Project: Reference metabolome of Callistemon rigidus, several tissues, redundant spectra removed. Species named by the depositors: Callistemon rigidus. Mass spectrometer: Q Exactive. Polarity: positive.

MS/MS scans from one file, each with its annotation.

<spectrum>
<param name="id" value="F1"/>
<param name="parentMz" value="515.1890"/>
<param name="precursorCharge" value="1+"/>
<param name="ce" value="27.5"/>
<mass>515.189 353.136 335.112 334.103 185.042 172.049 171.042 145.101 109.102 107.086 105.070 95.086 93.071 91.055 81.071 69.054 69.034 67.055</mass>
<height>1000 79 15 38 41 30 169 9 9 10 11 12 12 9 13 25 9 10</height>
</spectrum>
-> Ion C25H32NaO10+, likely [M+Na]+ of C25H32O10; structure open. Class: Lignan glycosides. (p = 0.96).
Fragment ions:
515.189 = precursor
353.136 = C19H22NaO5+
335.112 = C15H20NaO7+
334.103 = C15H19NaO7+•
185.042 = C6H10NaO5+
172.049 = C9H9NaO2+•
171.042 = C9H8NaO2+
145.101 = C11H13+
109.102 = C8H13+
107.086 = C8H11+
105.070 = C8H9+
95.086 = C7H11+
93.071 = C7H9+
91.055 = C7H7+
81.071 = C6H9+
69.034 = C4H5O+
67.055 = C5H7+

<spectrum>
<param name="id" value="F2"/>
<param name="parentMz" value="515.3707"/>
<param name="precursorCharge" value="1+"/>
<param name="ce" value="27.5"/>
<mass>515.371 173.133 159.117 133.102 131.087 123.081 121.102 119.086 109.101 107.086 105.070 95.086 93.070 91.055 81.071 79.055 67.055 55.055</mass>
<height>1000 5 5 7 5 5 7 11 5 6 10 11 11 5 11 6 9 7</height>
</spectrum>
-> The ion is C32H51O5+. (p = 0.99).
Fragment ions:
515.371 = precursor
173.133 = C13H17+
159.117 = C12H15+
133.102 = C10H13+
131.087 = C10H11+
123.081 = C8H11O+
121.102 = C9H13+
119.086 = C9H11+
109.101 = C8H13+
107.086 = C8H11+
105.070 = C8H9+
95.086 = C7H11+
93.070 = C7H9+
91.055 = C7H7+
81.071 = C6H9+
79.055 = C6H7+
67.055 = C5H7+
55.055 = C4H7+

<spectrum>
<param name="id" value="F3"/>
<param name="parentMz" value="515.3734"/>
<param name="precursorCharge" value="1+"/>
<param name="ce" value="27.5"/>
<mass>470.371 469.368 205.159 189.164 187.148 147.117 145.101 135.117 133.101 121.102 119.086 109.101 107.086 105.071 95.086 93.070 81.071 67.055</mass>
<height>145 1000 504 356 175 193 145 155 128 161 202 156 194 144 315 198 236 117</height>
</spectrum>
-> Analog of Ursolic acid (CC1CCC2(C(=O)O)CCC3(C)C(=CCC4C5(C)CCC(O)C(C)(C)C5CCC43C)C2C1C); mass difference +58.0055, +C2H2O2. That gives C32H50O5 ([M+H]+). The scaffold is a hypothesis.
Fragment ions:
469.368 = C31H49O3+
189.164 = C14H21+
187.148 = C14H19+
147.117 = C11H15+
145.101 = C11H13+
135.117 = C10H15+
133.101 = C10H13+
121.102 = C9H13+
119.086 = C9H11+
109.101 = C8H13+
107.086 = C8H11+
105.071 = C8H9+
95.086 = C7H11+
93.070 = C7H9+
81.071 = C6H9+
67.055 = C5H7+

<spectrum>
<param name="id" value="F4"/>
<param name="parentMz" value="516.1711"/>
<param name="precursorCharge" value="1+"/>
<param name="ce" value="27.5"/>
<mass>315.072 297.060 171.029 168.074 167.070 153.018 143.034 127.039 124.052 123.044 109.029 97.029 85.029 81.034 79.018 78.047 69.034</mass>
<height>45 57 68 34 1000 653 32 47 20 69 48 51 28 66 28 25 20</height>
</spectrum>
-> Ion C22H30NO13+, likely [M+NH4]+ of C22H26O13; structure open. (p = 0.99).
Structure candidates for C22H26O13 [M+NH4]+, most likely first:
COc1cc(COC2OC(COC(=O)c3cc(O)c(O)c(O)c3)C(O)C(O)C2O)cc(OC)c1O (in silico), p=0.05
COc1cc(CO)cc(OC)c1OC1OC(COC(=O)c2cc(O)c(O)c(O)c2)C(O)C(O)C1O (in silico), p=0.04
COc1cc(OC2OC(COC(=O)c3cc(O)c(O)c(O)c3)C(O)C(O)C2O)cc(OC)c1OC, p=0.04
not listed, p=0.87
Fragment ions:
315.072 = C13H15O9+
171.029 = C7H7O5+
167.070 = C9H11O3+
153.018 = C7H5O4+
127.039 = C6H7O3+
123.044 = C7H7O2+
109.029 = C6H5O2+
97.029 = C5H5O2+
81.034 = C5H5O+

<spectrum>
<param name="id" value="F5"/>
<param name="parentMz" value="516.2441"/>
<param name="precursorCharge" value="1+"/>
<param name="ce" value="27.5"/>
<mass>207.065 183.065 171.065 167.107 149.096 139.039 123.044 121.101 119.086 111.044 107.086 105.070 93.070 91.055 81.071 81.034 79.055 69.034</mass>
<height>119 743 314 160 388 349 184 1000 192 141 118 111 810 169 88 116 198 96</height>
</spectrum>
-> Ion C24H38NO11+, likely [M+NH4]+ of C24H34O11; structure open. Class: Saccharolipids. (p = 0.98).
Fragment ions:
207.065 = C11H11O4+
183.065 = C9H11O4+
171.065 = C8H11O4+
167.107 = C10H15O2+
149.096 = C10H13O+
139.039 = C7H7O3+
123.044 = C7H7O2+
121.101 = C9H13+
119.086 = C9H11+
111.044 = C6H7O2+
107.086 = C8H11+
105.070 = C8H9+
93.070 = C7H9+
91.055 = C7H7+
81.071 = C6H9+
81.034 = C5H5O+
79.055 = C6H7+
69.034 = C4H5O+

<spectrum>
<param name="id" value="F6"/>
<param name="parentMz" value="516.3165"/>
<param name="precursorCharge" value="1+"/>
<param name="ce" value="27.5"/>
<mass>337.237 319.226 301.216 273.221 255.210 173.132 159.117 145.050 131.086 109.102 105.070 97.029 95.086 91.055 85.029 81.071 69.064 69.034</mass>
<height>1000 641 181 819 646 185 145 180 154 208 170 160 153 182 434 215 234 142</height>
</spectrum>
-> Ion C26H46NO9+, likely [M+NH4]+ of C26H42O9; structure open. (p = 1.00).
Fragment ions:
337.237 = C20H33O4+
319.226 = C20H31O3+
273.221 = C19H29O+
255.210 = C19H27+
173.132 = C13H17+
159.117 = C12H15+
145.050 = C6H9O4+
131.086 = C10H11+
109.102 = C8H13+
105.070 = C8H9+
97.029 = C5H5O2+
95.086 = C7H11+
91.055 = C7H7+
85.029 = C4H5O2+
81.071 = C6H9+
69.034 = C4H5O+

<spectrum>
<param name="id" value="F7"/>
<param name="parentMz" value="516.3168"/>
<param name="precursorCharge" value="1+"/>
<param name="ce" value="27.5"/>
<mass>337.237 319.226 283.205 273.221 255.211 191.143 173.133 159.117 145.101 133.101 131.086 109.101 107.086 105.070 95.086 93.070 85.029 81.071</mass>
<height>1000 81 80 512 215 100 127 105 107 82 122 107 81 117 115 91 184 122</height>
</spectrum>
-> Ion C26H46NO9+, likely [M+NH4]+ of C26H42O9; structure open. (p = 1.00).
Fragment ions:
337.237 = C20H33O4+
319.226 = C20H31O3+
283.205 = C20H27O+
273.221 = C19H29O+
255.211 = C19H27+
191.143 = C13H19O+
173.133 = C13H17+
159.117 = C12H15+
145.101 = C11H13+
133.101 = C10H13+
131.086 = C10H11+
109.101 = C8H13+
107.086 = C8H11+
105.070 = C8H9+
95.086 = C7H11+
93.070 = C7H9+
85.029 = C4H5O2+
81.071 = C6H9+

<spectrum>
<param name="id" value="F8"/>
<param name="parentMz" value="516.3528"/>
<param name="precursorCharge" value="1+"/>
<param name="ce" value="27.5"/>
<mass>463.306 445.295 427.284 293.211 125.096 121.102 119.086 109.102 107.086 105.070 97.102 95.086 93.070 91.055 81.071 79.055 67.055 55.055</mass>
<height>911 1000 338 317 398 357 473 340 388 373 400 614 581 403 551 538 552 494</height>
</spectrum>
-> Ion formula probably C27H50NO8+. (p = 0.66).
Fragment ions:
463.306 = C27H43O6+
445.295 = C27H41O5+
427.284 = C27H39O4+
293.211 = C18H29O3+
125.096 = C8H13O+
121.102 = C9H13+
119.086 = C9H11+
109.102 = C8H13+
107.086 = C8H11+
105.070 = C8H9+
97.102 = C7H13+
95.086 = C7H11+
93.070 = C7H9+
91.055 = C7H7+
81.071 = C6H9+
79.055 = C6H7+
67.055 = C5H7+
55.055 = C4H7+

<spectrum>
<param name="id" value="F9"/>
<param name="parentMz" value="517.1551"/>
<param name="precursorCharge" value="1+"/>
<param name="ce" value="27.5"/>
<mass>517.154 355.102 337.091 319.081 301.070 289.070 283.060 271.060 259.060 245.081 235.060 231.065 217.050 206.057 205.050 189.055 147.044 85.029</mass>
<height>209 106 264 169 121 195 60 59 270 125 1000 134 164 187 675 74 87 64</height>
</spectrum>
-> The ion is C22H29O14+. (p = 1.00).
Fragment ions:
517.154 = precursor
355.102 = C16H19O9+
337.091 = C16H17O8+
319.081 = C16H15O7+
289.070 = C15H13O6+
283.060 = C16H11O5+
271.060 = C15H11O5+
259.060 = C14H11O5+
245.081 = C14H13O4+
235.060 = C12H11O5+
231.065 = C13H11O4+
217.050 = C12H9O4+
206.057 = C11H10O4+•
205.050 = C11H9O4+
189.055 = C11H9O3+
147.044 = C9H7O2+
85.029 = C4H5O2+

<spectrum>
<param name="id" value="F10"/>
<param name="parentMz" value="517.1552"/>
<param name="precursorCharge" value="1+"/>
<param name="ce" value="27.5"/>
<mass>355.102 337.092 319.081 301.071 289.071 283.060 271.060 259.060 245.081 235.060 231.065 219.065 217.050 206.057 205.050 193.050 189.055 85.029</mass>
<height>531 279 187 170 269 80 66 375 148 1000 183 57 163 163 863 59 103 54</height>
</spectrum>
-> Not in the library, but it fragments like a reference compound (O=c1ccc2c(O)c(C3OC(CO)C(O)C(O)C3O)c(O)c(OC3OC(CO)C(O)C(O)C3O)c2o1) offset by -1.9793 = +CH2 -O. Formula C22H28O14, [M+H]+. The formula is firmer than the structure.
Fragment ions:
355.102 = C16H19O9+
337.092 = C16H17O8+
319.081 = C16H15O7+
289.071 = C15H13O6+
283.060 = C16H11O5+
259.060 = C14H11O5+
245.081 = C14H13O4+
235.060 = C12H11O5+
231.065 = C13H11O4+
219.065 = C12H11O4+
217.050 = C12H9O4+
206.057 = C11H10O4+•
205.050 = C11H9O4+
193.050 = C10H9O4+
189.055 = C11H9O3+

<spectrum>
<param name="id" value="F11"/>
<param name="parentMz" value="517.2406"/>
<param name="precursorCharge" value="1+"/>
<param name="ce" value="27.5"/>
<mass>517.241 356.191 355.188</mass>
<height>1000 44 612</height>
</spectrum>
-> Ion C26H38NaO9+, likely [M+Na]+ of C26H38O9; structure open. Class: Prenol lipids. (p = 0.96).
Structure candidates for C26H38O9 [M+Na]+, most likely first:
C=C1C(=O)C23CCC1CC2(O)C1(C)CCCC(C)(C(=O)OC2OC(CO)C(O)C(O)C2O)C1CC3, p=0.13
Paniculoside III, C=C1C(=O)C23CCC4C(C)(C(=O)OC5OC(CO)C(O)C(O)C5O)CCCC4(C)C2C(O)CC1C3, p=0.09
Sordaricin-1-glucose ester, CC(C)C1=CC2CC3(C=O)C4CCC(C)C4CC2(CO)C13C(=O)OC1OC(CO)C(O)C(O)C1O, p=0.07
C=C1CC23CC(=O)C4C(C)(C(=O)OC5OC(CO)C(O)C(O)C5O)CCCC4(C)C2C(O)CC1C3, p=0.06
not listed, p=0.65
Fragment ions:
517.241 = precursor
355.188 = C20H28NaO4+

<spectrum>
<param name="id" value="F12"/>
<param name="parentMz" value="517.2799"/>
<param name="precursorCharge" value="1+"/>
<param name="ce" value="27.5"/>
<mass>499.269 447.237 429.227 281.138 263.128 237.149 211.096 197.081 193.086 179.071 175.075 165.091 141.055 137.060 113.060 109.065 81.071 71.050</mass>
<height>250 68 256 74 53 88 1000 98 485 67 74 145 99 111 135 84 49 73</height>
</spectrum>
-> The ion is C29H41O8+. (p = 0.98).
Fragment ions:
499.269 = C29H39O7+
447.237 = C25H35O7+
429.227 = C25H33O6+
281.138 = C15H21O5+
263.128 = C15H19O4+
237.149 = C14H21O3+
211.096 = C11H15O4+
197.081 = C10H13O4+
193.086 = C11H13O3+
179.071 = C10H11O3+
175.075 = C11H11O2+
165.091 = C10H13O2+
141.055 = C7H9O3+
137.060 = C8H9O2+
113.060 = C6H9O2+
109.065 = C7H9O+
81.071 = C6H9+
71.050 = C4H7O+

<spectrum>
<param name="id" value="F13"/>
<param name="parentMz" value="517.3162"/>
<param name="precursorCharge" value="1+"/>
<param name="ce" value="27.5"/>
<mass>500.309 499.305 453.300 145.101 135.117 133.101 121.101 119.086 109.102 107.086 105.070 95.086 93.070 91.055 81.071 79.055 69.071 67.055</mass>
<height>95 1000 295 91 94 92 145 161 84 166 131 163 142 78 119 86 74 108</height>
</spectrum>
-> Ion C30H45O7+, likely [M+H]+ of C30H44O7; structure open. (p = 0.91).
Fragment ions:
499.305 = C30H43O6+
453.300 = C29H41O4+
145.101 = C11H13+
135.117 = C10H15+
133.101 = C10H13+
121.101 = C9H13+
119.086 = C9H11+
109.102 = C8H13+
107.086 = C8H11+
105.070 = C8H9+
95.086 = C7H11+
93.070 = C7H9+
91.055 = C7H7+
81.071 = C6H9+
79.055 = C6H7+
69.071 = C5H9+
67.055 = C5H7+

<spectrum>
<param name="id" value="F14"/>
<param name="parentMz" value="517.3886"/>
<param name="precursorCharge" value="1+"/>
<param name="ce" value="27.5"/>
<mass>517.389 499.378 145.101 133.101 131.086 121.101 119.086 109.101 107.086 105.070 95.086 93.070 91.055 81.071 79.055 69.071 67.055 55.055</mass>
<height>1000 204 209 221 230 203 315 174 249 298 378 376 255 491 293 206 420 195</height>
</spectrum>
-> The ion is C32H53O5+. (p = 0.98).
Fragment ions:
517.389 = precursor
499.378 = C32H51O4+
145.101 = C11H13+
133.101 = C10H13+
131.086 = C10H11+
121.101 = C9H13+
119.086 = C9H11+
109.101 = C8H13+
107.086 = C8H11+
105.070 = C8H9+
95.086 = C7H11+
93.070 = C7H9+
91.055 = C7H7+
81.071 = C6H9+
79.055 = C6H7+
69.071 = C5H9+
67.055 = C5H7+
55.055 = C4H7+

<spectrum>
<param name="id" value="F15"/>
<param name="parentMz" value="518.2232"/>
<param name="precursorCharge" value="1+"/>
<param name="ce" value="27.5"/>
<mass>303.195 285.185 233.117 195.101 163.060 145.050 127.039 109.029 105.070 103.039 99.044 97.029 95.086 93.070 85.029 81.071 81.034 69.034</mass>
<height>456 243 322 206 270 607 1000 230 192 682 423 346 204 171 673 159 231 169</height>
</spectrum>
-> Ion C23H36NO12+, likely [M+NH4]+ of C23H32O12; structure open. Class: Saccharolipids. (p = 0.95).
Structure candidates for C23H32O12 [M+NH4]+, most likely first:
C=CCc1cc(OC)c(OC2OC(COC(=O)CC(C)(O)CC(=O)O)C(O)C(O)C2O)c(OC)c1 (in silico), p=0.13
not listed, p=0.87
Fragment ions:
303.195 = C19H27O3+
285.185 = C19H25O2+
233.117 = C14H17O3+
195.101 = C11H15O3+
163.060 = C6H11O5+
145.050 = C6H9O4+
127.039 = C6H7O3+
109.029 = C6H5O2+
105.070 = C8H9+
103.039 = C4H7O3+
99.044 = C5H7O2+
97.029 = C5H5O2+
95.086 = C7H11+
93.070 = C7H9+
85.029 = C4H5O2+
81.071 = C6H9+
81.034 = C5H5O+
69.034 = C4H5O+

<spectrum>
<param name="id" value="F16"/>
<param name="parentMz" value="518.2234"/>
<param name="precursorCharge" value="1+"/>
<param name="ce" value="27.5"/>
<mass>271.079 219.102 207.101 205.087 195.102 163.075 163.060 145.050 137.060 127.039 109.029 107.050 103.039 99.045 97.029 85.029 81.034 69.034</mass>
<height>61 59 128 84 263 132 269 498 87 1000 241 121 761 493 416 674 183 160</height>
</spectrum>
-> Ion C23H36NO12+, likely [M+NH4]+ of C23H32O12; structure open. Class: Saccharolipids. (p = 0.97).
Structure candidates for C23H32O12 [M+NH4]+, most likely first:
C=CCc1cc(OC)c(OC2OC(COC(=O)CC(C)(O)CC(=O)O)C(O)C(O)C2O)c(OC)c1 (in silico), p=0.22
not listed, p=0.78
Fragment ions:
219.102 = C13H15O3+
207.101 = C12H15O3+
205.087 = C12H13O3+
195.102 = C11H15O3+
163.075 = C10H11O2+
163.060 = C6H11O5+
145.050 = C6H9O4+
137.060 = C8H9O2+
127.039 = C6H7O3+
109.029 = C6H5O2+
107.050 = C7H7O+
103.039 = C4H7O3+
99.045 = C5H7O2+
97.029 = C5H5O2+
85.029 = C4H5O2+
81.034 = C5H5O+
69.034 = C4H5O+

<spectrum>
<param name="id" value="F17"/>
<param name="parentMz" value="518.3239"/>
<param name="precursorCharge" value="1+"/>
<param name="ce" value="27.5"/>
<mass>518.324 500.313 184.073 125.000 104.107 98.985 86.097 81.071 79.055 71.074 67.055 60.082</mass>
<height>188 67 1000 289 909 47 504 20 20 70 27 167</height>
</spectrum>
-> Fragments are those of a lysophosphatidylcholine. Mass fits LPC 18:3, C26H48NO7P, as [M+H]+. The chain is known only by its carbons and double bonds.
Fragment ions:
518.324 = precursor
500.313 = C26H47NO6P+
184.073 = C5H15NO4P+
125.000 = C2H6O4P+
104.107 = C5H14NO+
98.985 = H4O4P+
86.097 = C5H12N+
60.082 = C3H10N+

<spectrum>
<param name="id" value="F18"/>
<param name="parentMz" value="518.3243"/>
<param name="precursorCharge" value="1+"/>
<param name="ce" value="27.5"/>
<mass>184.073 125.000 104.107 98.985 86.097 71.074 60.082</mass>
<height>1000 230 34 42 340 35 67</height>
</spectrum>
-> [M+H]+ of LPC 18:3, C26H48NO7P (rule-based lipid annotation).
Fragment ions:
184.073 = C5H15NO4P+
125.000 = C2H6O4P+
98.985 = H4O4P+
86.097 = C5H12N+
60.082 = C3H10N+

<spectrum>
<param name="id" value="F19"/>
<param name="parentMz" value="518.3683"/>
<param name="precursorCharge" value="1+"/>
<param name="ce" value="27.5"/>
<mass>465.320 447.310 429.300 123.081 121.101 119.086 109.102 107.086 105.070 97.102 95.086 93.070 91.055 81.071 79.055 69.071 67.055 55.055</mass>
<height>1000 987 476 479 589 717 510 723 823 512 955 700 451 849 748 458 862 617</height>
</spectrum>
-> Ion formula probably C27H52NO8+. (p = 0.50).
Fragment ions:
465.320 = C27H45O6+
447.310 = C27H43O5+
429.300 = C27H41O4+
123.081 = C8H11O+
121.101 = C9H13+
119.086 = C9H11+
109.102 = C8H13+
107.086 = C8H11+
105.070 = C8H9+
97.102 = C7H13+
95.086 = C7H11+
93.070 = C7H9+
91.055 = C7H7+
81.071 = C6H9+
79.055 = C6H7+
69.071 = C5H9+
67.055 = C5H7+
55.055 = C4H7+

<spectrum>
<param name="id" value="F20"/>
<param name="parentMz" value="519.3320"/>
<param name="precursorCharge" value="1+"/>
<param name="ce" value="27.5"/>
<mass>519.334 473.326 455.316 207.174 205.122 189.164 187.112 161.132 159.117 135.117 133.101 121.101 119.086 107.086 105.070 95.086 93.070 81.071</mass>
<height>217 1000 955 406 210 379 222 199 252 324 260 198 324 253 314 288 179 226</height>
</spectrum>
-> The ion is C30H47O7+. (p = 1.00).
Fragment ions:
519.334 = precursor
473.326 = C29H45O5+
455.316 = C29H43O4+
207.174 = C14H23O+
205.122 = C13H17O2+
189.164 = C14H21+
187.112 = C13H15O+
161.132 = C12H17+
159.117 = C12H15+
135.117 = C10H15+
133.101 = C10H13+
121.101 = C9H13+
119.086 = C9H11+
107.086 = C8H11+
105.070 = C8H9+
95.086 = C7H11+
93.070 = C7H9+
81.071 = C6H9+

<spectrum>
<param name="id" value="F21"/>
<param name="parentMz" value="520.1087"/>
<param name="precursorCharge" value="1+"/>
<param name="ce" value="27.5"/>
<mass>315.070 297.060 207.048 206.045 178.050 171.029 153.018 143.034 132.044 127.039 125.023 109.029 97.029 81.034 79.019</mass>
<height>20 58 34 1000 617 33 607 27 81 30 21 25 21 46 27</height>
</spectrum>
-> Ion C23H22NO13+, likely [M+H]+ of C23H21NO13; structure open. (p = 0.99).
Fragment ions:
297.060 = C13H13O8+
206.045 = C10H8NO4+
178.050 = C9H8NO3+
153.018 = C7H5O4+
132.044 = C8H6NO+
81.034 = C5H5O+

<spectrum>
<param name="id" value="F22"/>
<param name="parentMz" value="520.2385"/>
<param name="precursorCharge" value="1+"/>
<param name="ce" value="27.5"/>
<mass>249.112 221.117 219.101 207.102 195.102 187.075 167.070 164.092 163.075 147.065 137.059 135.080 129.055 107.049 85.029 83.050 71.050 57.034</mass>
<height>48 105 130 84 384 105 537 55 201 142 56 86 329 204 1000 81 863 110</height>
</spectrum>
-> Ion C23H38NO12+, likely [M+NH4]+ of C23H34O12; structure open. (p = 0.96).
Structure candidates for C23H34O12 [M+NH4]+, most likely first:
CC=Cc1cc(OC)c(OC2OC(COC3OC(C)C(O)C(O)C3O)C(O)C(O)C2O)c(OC)c1, p=0.26
not listed, p=0.74
Fragment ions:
249.112 = C14H17O4+
221.117 = C13H17O3+
219.101 = C13H15O3+
207.102 = C12H15O3+
195.102 = C11H15O3+
187.075 = C12H11O2+
167.070 = C9H11O3+
164.092 = C6H14NO4+
163.075 = C10H11O2+
147.065 = C6H11O4+
137.059 = C8H9O2+
135.080 = C9H11O+
129.055 = C6H9O3+
107.049 = C7H7O+
85.029 = C4H5O2+
83.050 = C5H7O+
71.050 = C4H7O+
57.034 = C3H5O+

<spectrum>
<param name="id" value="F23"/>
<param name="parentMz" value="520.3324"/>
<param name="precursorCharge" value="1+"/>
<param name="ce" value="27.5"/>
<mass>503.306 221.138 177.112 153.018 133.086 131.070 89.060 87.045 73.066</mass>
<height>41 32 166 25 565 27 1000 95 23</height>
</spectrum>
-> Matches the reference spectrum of undecaethylene glycol. Formula C22H46O12, ion [M+NH4]+, structure C(COCCOCCOCCOCCOCCO)OCCOCCOCCOCCOCCO. Class: Organic oxygen compounds / Organooxygen compounds.
Fragment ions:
503.306 = C22H47O12+
221.138 = C10H21O5+ (piece *CCOCCOCCOCCOCCO)
177.112 = C8H17O4+ (piece *CCOCCOCCOCCO)
133.086 = C6H13O3+ (piece *CCOCCOCCO)
131.070 = C6H11O3+
89.060 = C4H9O2+ (piece *CCOCCO)
87.045 = C4H7O2+
73.066 = C4H9O+

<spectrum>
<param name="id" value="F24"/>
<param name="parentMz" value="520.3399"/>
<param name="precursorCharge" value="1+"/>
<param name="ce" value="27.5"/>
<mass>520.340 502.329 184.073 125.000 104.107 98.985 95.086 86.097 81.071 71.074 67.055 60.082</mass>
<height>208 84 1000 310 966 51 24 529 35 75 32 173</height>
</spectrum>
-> Level 3: LPC 18:2 | C26H50NO7P | [M+H]+.
Fragment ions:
520.340 = precursor
502.329 = C26H49NO6P+
184.073 = C5H15NO4P+
125.000 = C2H6O4P+
104.107 = C5H14NO+
98.985 = H4O4P+
86.097 = C5H12N+
60.082 = C3H10N+

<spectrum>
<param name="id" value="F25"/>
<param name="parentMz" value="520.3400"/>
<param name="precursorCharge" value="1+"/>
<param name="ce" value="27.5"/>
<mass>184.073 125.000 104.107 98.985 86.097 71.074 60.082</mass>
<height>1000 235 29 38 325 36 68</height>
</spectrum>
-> Lipid: LPC 18:2 (C26H50NO7P, [M+H]+).
Fragment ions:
184.073 = C5H15NO4P+
125.000 = C2H6O4P+
86.097 = C5H12N+
60.082 = C3H10N+

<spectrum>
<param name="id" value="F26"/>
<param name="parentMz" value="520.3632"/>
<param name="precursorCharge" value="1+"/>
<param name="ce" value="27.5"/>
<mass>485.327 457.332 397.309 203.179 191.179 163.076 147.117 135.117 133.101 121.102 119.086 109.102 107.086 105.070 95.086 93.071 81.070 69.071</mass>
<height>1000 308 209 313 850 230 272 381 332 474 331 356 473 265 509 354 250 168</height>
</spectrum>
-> Ion C30H50NO6+, likely [M+NH4]+ of C30H46O6; structure open. Class: Prenol lipids. (p = 0.99).
Fragment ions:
485.327 = C30H45O5+
457.332 = C29H45O4+
397.309 = C27H41O2+
203.179 = C15H23+
191.179 = C14H23+
163.076 = C10H11O2+
147.117 = C11H15+
135.117 = C10H15+
133.101 = C10H13+
121.102 = C9H13+
119.086 = C9H11+
109.102 = C8H13+
107.086 = C8H11+
105.070 = C8H9+
95.086 = C7H11+
93.071 = C7H9+
81.070 = C6H9+
69.071 = C5H9+

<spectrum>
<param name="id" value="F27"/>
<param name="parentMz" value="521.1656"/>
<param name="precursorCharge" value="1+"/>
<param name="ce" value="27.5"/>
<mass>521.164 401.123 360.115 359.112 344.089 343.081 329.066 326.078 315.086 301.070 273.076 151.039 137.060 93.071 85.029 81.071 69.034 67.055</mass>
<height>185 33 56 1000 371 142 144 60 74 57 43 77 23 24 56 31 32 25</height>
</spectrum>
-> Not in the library, but it fragments like Centaurein (COc1ccc(-c2oc3cc(OC4OC(CO)C(O)C(O)C4O)c(OC)c(O)c3c(=O)c2OC)cc1O) offset by -1.9793 = +CH2 -O. That gives C25H28O12 ([M+H]+). The scaffold is a hypothesis.
Fragment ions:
521.164 = precursor
359.112 = C19H19O7+
344.089 = C18H16O7+•
343.081 = C18H15O7+
329.066 = C17H13O7+
315.086 = C17H15O6+
301.070 = C16H13O6+
273.076 = C15H13O5+

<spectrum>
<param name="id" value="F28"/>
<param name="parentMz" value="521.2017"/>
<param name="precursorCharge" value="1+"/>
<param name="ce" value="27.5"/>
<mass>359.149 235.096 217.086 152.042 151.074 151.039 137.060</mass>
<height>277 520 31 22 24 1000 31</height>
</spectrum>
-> Ion C26H33O11+, likely [M+H]+ of C26H32O11; structure open. Class: Lignan glycosides. (p = 0.90).
Fragment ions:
359.149 = C20H23O6+
235.096 = C13H15O4+
151.039 = C8H7O3+

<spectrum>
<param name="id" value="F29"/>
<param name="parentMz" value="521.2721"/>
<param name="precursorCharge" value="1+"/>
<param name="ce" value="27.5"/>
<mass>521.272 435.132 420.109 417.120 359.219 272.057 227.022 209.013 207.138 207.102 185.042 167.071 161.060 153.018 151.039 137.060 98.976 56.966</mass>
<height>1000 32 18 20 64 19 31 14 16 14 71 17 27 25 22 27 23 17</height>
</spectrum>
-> The ion is C26H42NaO9+. (p = 0.94).
Structure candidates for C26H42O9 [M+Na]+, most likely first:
CC1(C(=O)OC2OC(CO)C(O)C(O)C2O)CCCC2(C)C3CCC4CC3(CCC12)CC4(O)CO, p=0.09
CC1C2CCC3C4(C)CCCC(C)(C(=O)OC5OC(CO)C(O)C(O)C5O)C4CC(O)C3(C2)C1O, p=0.04
CC1CCC2(C)C(C(=O)OC3OC(CO)C(O)C(O)C3O)=CCCC2C1(C)CCC(=CCO)CO, p=0.03
not listed, p=0.84
Fragment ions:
521.272 = precursor
359.219 = C20H32NaO4+
207.138 = C13H19O2+
207.102 = C12H15O3+
185.042 = C6H10NaO5+
167.071 = C9H11O3+
161.060 = C10H9O2+
153.018 = C7H5O4+
151.039 = C8H7O3+
137.060 = C8H9O2+
